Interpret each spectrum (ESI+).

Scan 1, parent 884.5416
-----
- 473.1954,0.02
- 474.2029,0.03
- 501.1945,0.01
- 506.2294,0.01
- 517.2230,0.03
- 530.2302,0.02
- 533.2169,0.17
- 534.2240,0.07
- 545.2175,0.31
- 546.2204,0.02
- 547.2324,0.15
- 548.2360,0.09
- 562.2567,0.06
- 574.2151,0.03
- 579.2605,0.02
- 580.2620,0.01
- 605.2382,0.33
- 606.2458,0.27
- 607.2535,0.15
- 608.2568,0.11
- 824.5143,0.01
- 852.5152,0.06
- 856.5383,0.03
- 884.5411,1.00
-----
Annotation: Unknown. Retention 8.0 min.

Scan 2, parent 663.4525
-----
- 57.0706,0.04
- 383.1379,0.05
- 439.2019,0.24 (C26H32O4P+)
- 495.2648,1.00 (C30H40O4P+)
- 551.3275,0.67 (C34H48O4P+)
- 607.3898,0.34 (C38H56O4P+ (loss of C4H8))
- 663.4545,0.11 (C42H64O4P+ (precursor))
-----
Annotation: Neutral formula C42H63O4P ([M+H]+); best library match Tris(2,4-di-tert-butylphenyl)phosphate, SMILES CC(C)(C)c1ccc(OP(=O)(Oc2ccc(C(C)(C)C)cc2C(C)(C)C)Oc2ccc(C(C)(C)C)cc2C(C)(C)C)c(C(C)(C)C)c1. Compound class: Organic acids and derivatives > Organic phosphoric acids and derivatives. Retention 8.0 min.

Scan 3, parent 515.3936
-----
- 57.0343,0.12 (C3H5O+)
- 57.0706,0.19 (C4H9+)
- 67.0548,0.13 (C5H7+)
- 69.0704,0.16 (C5H9+)
- 71.0861,0.24 (C5H11+)
- 81.0703,0.43 (C6H9+)
- 83.0860,0.21 (C6H11+)
- 85.1014,0.20 (C6H13+)
- 95.0857,0.50 (C7H11+)
- 97.1013,0.32 (C7H13+)
- 109.1014,0.27 (C8H13+)
- 111.1169,0.14 (C8H15+)
- 121.1013,0.20 (C9H13+)
- 123.1167,0.23 (C9H15+)
- 135.1162,0.24 (C10H15+)
- 139.1115,0.14 (C9H15O+)
- 149.1320,0.18 (C11H17+)
- 163.1478,0.13 (C12H19+)
- 181.1586,0.14 (C12H21O+)
- 303.3039,0.23 (C22H39+)
- 321.3145,0.30 (C22H41O+)
- 331.2989,0.20
- 349.3100,0.61 (C23H41O2+)
- 385.3305,1.00 (C23H45O4+)
- 423.3463,0.60 (C26H47O4+ (loss of C3H8O3))
- 441.3573,0.81 (C26H49O5+ (loss of C3H6O2))
- 497.3833,0.17 (C29H53O6+ (loss of H2O))
- 515.3938,0.79 (C29H55O7+ (precursor))
-----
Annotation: Formula C29H54O7 ([M+H]+), rings plus double bonds: 3. No structure assigned. Retention 8.0 min.

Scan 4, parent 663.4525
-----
- 383.1396,0.03 (C22H24O4P+)
- 439.2025,0.23 (C26H32O4P+)
- 495.2650,1.00 (C30H40O4P+)
- 551.3276,0.58 (C34H48O4P+)
- 607.3899,0.29 (C38H56O4P+ (loss of C4H8))
- 663.4545,0.08 (C42H64O4P+ (precursor))
-----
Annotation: Neutral formula C42H63O4P ([M+H]+); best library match Tris(2,4-di-tert-butylphenyl)phosphate, SMILES CC(C)(C)c1ccc(OP(=O)(Oc2ccc(C(C)(C)C)cc2C(C)(C)C)Oc2ccc(C(C)(C)C)cc2C(C)(C)C)c(C(C)(C)C)c1. Belongs to Organic acids and derivatives / Organic phosphoric acids and derivatives. Retention 8.0 min.

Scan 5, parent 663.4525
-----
- 57.0705,0.03
- 383.1401,0.03 (C22H24O4P+)
- 439.2029,0.25 (C26H32O4P+)
- 495.2650,1.00 (C30H40O4P+)
- 551.3275,0.65 (C34H48O4P+)
- 607.3892,0.35 (C38H56O4P+ (loss of C4H8))
- 663.4550,0.10 (C42H64O4P+ (precursor))
-----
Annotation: Level 2: Tris(2,4-di-tert-butylphenyl)phosphate | C42H63O4P | [M+H]+ | CC(C)(C)c1ccc(OP(=O)(Oc2ccc(C(C)(C)C)cc2C(C)(C)C)Oc2ccc(C(C)(C)C)cc2C(C)(C)C)c(C(C)(C)C)c1. Belongs to Organic phosphoric acids and derivatives. Retention 8.0 min.

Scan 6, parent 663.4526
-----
- 439.2025,0.24 (C26H32O4P+)
- 495.2648,1.00 (C30H40O4P+)
- 551.3273,0.65 (C34H48O4P+)
- 607.3897,0.35 (C38H56O4P+ (loss of C4H8))
- 663.4542,0.09 (C42H64O4P+ (precursor))
-----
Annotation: Level 2: Tris(2,4-di-tert-butylphenyl)phosphate | C42H63O4P | [M+H]+ | CC(C)(C)c1ccc(OP(=O)(Oc2ccc(C(C)(C)C)cc2C(C)(C)C)Oc2ccc(C(C)(C)C)cc2C(C)(C)C)c(C(C)(C)C)c1 No standard was run, so an isomer is possible. Compound class: Organic acids and derivatives > Organic phosphoric acids and derivatives. Retention 8.0 min.

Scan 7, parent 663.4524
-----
- 439.2021,0.17 (C26H32O4P+)
- 495.2647,1.00 (C30H40O4P+)
- 551.3273,0.97 (C34H48O4P+)
- 607.3896,0.69 (C38H56O4P+ (loss of C4H8))
- 663.4521,0.27 (C42H64O4P+ (precursor))
-----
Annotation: Neutral formula C42H63O4P ([M+H]+); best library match Tris(2,4-di-tert-butylphenyl)phosphate, SMILES CC(C)(C)c1cc(C(C)(C)C)ccc1OP(=O)(Oc1ccc(C(C)(C)C)cc1C(C)(C)C)Oc1ccc(C(C)(C)C)cc1C(C)(C)C. Class: Organic phosphoric acids and derivatives. Retention 8.1 min.

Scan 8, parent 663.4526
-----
- 383.1397,0.05 (C22H24O4P+)
- 439.2022,0.27 (C26H32O4P+)
- 495.2648,1.00 (C30H40O4P+)
- 551.3273,0.68 (C34H48O4P+)
- 607.3900,0.37 (C38H56O4P+ (loss of C4H8))
- 663.4540,0.10 (C42H64O4P+ (precursor))
-----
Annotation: Tris(2,4-di-tert-butylphenyl)phosphate, C42H63O4P, [M+H]+, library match (level 2). SMILES CC(C)(C)c1ccc(OP(=O)(Oc2ccc(C(C)(C)C)cc2C(C)(C)C)Oc2ccc(C(C)(C)C)cc2C(C)(C)C)c(C(C)(C)C)c1. Compound class: Organic acids and derivatives / Organic phosphoric acids and derivatives. Retention 8.1 min.

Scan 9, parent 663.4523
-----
- 439.2022,0.16 (C26H32O4P+)
- 495.2649,1.00 (C30H40O4P+)
- 551.3274,0.96 (C34H48O4P+)
- 607.3900,0.68 (C38H56O4P+ (loss of C4H8))
- 663.4538,0.29 (C42H64O4P+ (precursor))
-----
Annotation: Tris(2,4-di-tert-butylphenyl)phosphate, C42H63O4P, [M+H]+, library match (level 2). SMILES CC(C)(C)c1ccc(OP(=O)(Oc2ccc(C(C)(C)C)cc2C(C)(C)C)Oc2ccc(C(C)(C)C)cc2C(C)(C)C)c(C(C)(C)C)c1. Compound class: Organic acids and derivatives / Organic phosphoric acids and derivatives. Retention 8.1 min.

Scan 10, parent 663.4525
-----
- 383.1407,0.06 (C22H24O4P+)
- 439.2023,0.25 (C26H32O4P+)
- 495.2649,1.00 (C30H40O4P+)
- 551.3272,0.62 (C34H48O4P+)
- 607.3896,0.30 (C38H56O4P+ (loss of C4H8))
- 663.4542,0.07 (C42H64O4P+ (precursor))
-----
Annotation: Neutral formula C42H63O4P ([M+H]+); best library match Tris(2,4-di-tert-butylphenyl)phosphate, SMILES c1c(C(C)(C)C)ccc(OP(=O)(Oc2ccc(C(C)(C)C)cc2C(C)(C)C)Oc2ccc(C(C)(C)C)cc2C(C)(C)C)c1C(C)(C)C. (Organic phosphoric acids and derivatives). Retention 8.1 min.

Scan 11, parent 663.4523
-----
- 439.2025,0.18 (C26H32O4P+)
- 495.2648,1.00 (C30H40O4P+)
- 551.3272,0.93 (C34H48O4P+)
- 607.3899,0.66 (C38H56O4P+ (loss of C4H8))
- 663.4529,0.29 (C42H64O4P+ (precursor))
-----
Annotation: Neutral formula C42H63O4P ([M+H]+); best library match Tris(2,4-di-tert-butylphenyl)phosphate, SMILES CC(C)(C)c1ccc(OP(=O)(Oc2ccc(C(C)(C)C)cc2C(C)(C)C)Oc2ccc(C(C)(C)C)cc2C(C)(C)C)c(C(C)(C)C)c1. Class: Organic phosphoric acids and derivatives. Retention 8.1 min.

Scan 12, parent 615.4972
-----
- 67.0548,0.11 (C5H7+)
- 69.0705,0.06 (C5H9+)
- 81.0704,0.14 (C6H9+)
- 83.0859,0.05 (C6H11+)
- 93.0701,0.07 (C7H9+)
- 95.0858,0.19 (C7H11+)
- 97.1012,0.06 (C7H13+)
- 107.0856,0.06 (C8H11+)
- 109.1015,0.13 (C8H13+)
- 121.1011,0.11 (C9H13+)
- 123.1168,0.08 (C9H15+)
- 133.1009,0.06 (C10H13+)
- 135.1166,0.08 (C10H15+)
- 147.1164,0.09 (C11H15+)
- 149.1323,0.08 (C11H17+)
- 159.1166,0.05 (C12H15+)
- 161.1325,0.06 (C12H17+)
- 163.1477,0.06 (C12H19+)
- 175.1482,0.05 (C13H19+)
- 259.2049,0.09 (C18H27O+)
- 261.2209,0.17 (C18H29O+)
- 335.2570,0.16 (C21H35O3+)
- 337.2731,0.21 (C21H37O3+)
- 339.2906,0.07
- 523.4489,0.09 (C36H59O2+ (loss of C3H8O3))
- 541.4615,0.06 (C36H61O3+ (loss of C3H6O2))
- 597.4863,0.13 (C39H65O4+ (loss of H2O))
- 615.4968,1.00 (C39H67O5+ (precursor))
-----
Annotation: Ion formula C39H67O5+; adduct and structure open. Class: Glycerolipids. Retention 8.2 min.

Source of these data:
Organism: Neolitsea sericea
MS platform: Orbitrap Fusion
Study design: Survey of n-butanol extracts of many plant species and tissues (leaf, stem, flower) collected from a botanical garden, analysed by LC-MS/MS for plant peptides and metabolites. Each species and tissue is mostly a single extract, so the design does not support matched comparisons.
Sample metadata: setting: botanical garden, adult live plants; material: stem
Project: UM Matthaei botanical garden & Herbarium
Keywords: Plant peptides
Repository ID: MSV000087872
